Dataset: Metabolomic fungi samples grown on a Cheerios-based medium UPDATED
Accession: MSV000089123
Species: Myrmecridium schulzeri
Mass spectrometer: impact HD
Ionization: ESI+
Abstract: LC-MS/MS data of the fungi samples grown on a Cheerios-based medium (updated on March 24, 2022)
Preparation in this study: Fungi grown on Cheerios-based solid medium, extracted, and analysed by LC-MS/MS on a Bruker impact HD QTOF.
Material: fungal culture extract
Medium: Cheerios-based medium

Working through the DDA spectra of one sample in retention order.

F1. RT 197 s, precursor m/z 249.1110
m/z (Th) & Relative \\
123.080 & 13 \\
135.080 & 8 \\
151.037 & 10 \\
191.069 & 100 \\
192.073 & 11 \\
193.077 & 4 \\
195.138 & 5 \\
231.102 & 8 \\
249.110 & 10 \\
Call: Ion C14H17O4+, likely [M+H]+ of C14H16O4; structure open. Estimated probability 0.84.
Fragment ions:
  135.080: C9H11O+
  191.069: C11H11O3+
  231.102: C14H15O3+
  249.110: C14H17O4+ precursor

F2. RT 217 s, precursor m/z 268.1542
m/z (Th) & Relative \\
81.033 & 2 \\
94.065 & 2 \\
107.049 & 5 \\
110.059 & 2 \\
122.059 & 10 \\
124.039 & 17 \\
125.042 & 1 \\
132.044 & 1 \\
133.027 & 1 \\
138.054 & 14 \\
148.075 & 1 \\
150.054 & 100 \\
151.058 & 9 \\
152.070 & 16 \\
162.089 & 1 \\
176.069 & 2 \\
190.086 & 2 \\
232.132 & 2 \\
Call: Composition C14H22NO4+; not identified further. Estimated probability 1.00.
Fragment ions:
  107.049: C7H7O+
  122.059: C7H8NO+
  124.039: C6H6NO2+
  138.054: C7H8NO2+
  150.054: C8H8NO2+
  152.070: C8H10NO2+

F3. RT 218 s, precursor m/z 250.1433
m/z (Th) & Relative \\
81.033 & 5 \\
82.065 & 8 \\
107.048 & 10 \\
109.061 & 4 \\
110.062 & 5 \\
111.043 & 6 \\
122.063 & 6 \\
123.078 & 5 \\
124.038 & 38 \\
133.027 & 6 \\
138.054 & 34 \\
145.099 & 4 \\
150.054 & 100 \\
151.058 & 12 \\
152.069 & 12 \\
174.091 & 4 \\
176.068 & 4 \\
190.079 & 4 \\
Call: Composition C14H20NO3+; not identified further. Estimated probability 0.94.
Fragment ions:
  81.033: C5H5O+
  82.065: C5H8N+
  107.048: C7H7O+
  111.043: C6H7O2+
  133.027: C8H5O2+
  138.054: C7H8NO2+
  150.054: C8H8NO2+
  174.091: C11H12NO+

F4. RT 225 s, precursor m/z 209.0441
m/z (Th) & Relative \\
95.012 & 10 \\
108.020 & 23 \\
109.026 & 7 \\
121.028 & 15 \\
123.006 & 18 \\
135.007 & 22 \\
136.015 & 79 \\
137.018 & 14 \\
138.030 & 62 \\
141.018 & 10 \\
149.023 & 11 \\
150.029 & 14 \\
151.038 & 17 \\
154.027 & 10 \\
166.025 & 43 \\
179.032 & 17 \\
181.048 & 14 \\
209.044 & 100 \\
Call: Composition C10H9O5+; not identified further. Estimated probability 1.00.
Fragment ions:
  95.012: C5H3O2+
  108.020: C6H4O2+•
  121.028: C7H5O2+
  136.015: C7H4O3+•
  138.030: C7H6O3+•
  141.018: C6H5O4+
  149.023: C8H5O3+
  151.038: C8H7O3+
  166.025: C8H6O4+•
  179.032: C9H7O4+
  181.048: C9H9O4+
  209.044: C10H9O5+ precursor

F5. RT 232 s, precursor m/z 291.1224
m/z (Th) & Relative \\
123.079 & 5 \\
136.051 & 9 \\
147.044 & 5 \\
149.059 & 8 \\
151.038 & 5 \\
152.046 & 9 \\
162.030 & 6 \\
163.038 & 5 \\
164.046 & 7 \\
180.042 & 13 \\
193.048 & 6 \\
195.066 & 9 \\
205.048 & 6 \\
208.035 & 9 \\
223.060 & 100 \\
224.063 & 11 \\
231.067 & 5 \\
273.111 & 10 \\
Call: Ion C16H19O5+, likely [M+H]+ of C16H18O5; structure open. Estimated probability 0.82.
Fragment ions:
  147.044: C9H7O2+
  149.059: C9H9O2+
  151.038: C8H7O3+
  163.038: C9H7O3+
  180.042: C9H8O4+•
  193.048: C10H9O4+
  195.066: C10H11O4+
  205.048: C11H9O4+
  223.060: C11H11O5+
  273.111: C16H17O4+
